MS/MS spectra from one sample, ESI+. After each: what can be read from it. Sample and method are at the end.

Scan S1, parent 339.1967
109.101 (21)(C8H13+)  121.066 (100)(C8H9O+)  135.082 (36)(C9H11O+)  147.081 (74)(C10H11O+)  159.082 (21)(C11H11O+)  161.097 (38)(C11H13O+)  173.097 (35)(C12H13O+)  177.127 (21)(C12H17O+)  225.129 (21)(C16H17O+)  265.158 (26)(C19H21O+ (C3H6O2 lost))
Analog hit: 17alpha-Ethinylestradiol-3-methylether | C#CC1(O)CCC2C3CCc4cc(OC)ccc4C3CCC21C | [M+H]+ | delta +27.9949 | +CO. (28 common, 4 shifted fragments) That gives C22H26O3 ([M+H]+). The scaffold is a hypothesis. Retention time: 300 s.

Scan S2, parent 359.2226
107.087 (15)(C8H11+)  121.066 (100)(C8H9O+)  133.102 (37)(C10H13+)  147.081 (66)(C10H11O+)  159.082 (17)(C11H11O+)  159.118 (17)(C12H15+)  171.081 (21)(C12H11O+)  173.097 (64)(C12H13O+)  175.112 (13)(C12H15O+)  267.176 (29)(C19H23O+ (C3H8O3 lost))
C22H31O4+; most likely C22H30O4 as [M+H]+. No structure assigned. Likely class: Steroids and steroid derivatives. (p = 0.95). Retention time: 306 s.

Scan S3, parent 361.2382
97.066 (48)(C6H9O+)  109.065 (75)(C7H9O+)  123.081 (30)(C8H11O+)  145.102 (34)(C11H13+)  173.134 (53)(C13H17+)  251.181 (32)(C19H23+)  269.191 (100)(C19H25O+ (C3H8O3 lost))  297.223 (52)(C21H29O+ (CH2O2 + H2O lost))  325.217 (31)(C22H29O2+ (2 H2O lost))  343.227 (63)(C22H31O3+ (H2O lost))
The ion is C22H33O4+. (p = 1.00). Retention time: 316 s.

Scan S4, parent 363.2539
159.118 (21)(C12H15+)  171.118 (35)(C13H15+)  173.133 (19)(C13H17+)  253.197 (31)(C19H25+)  255.212 (22)(C19H27+)  281.228 (100)(C21H29+ (CH6O4 lost))  282.232 (20)  299.238 (95)(C21H31O+ (CH2O2 + H2O lost))  300.242 (19)  327.233 (30)(C22H31O2+ (2 H2O lost))
The ion is C22H35O4+. Likely class: Steroids and steroid derivatives. (p = 0.99). Retention time: 331 s.

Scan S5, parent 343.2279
119.087 (48)(C9H11+)  145.102 (82)(C11H13+)  159.117 (77)(C12H15+)  171.118 (65)(C13H15+)  173.134 (55)(C13H17+)  185.134 (61)(C14H17+)  227.180 (56)(C17H23+)  269.191 (67)(C19H25O+ (C3H6O2 lost))  279.213 (48)(C21H27+ (CH2O2 + H2O lost))  297.222 (100)(C21H29O+ (CH2O2 lost))
The ion is C22H31O3+. (p = 1.00). Retention time: 334 s.

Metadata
Organism or sample type: Acinonyx jubatus
Instrument: maXis
This injection: material: feces; method: C18 positive ESI maXis; time: DAY 11; health: healthy; treatment: diet change to new meat diet
Title: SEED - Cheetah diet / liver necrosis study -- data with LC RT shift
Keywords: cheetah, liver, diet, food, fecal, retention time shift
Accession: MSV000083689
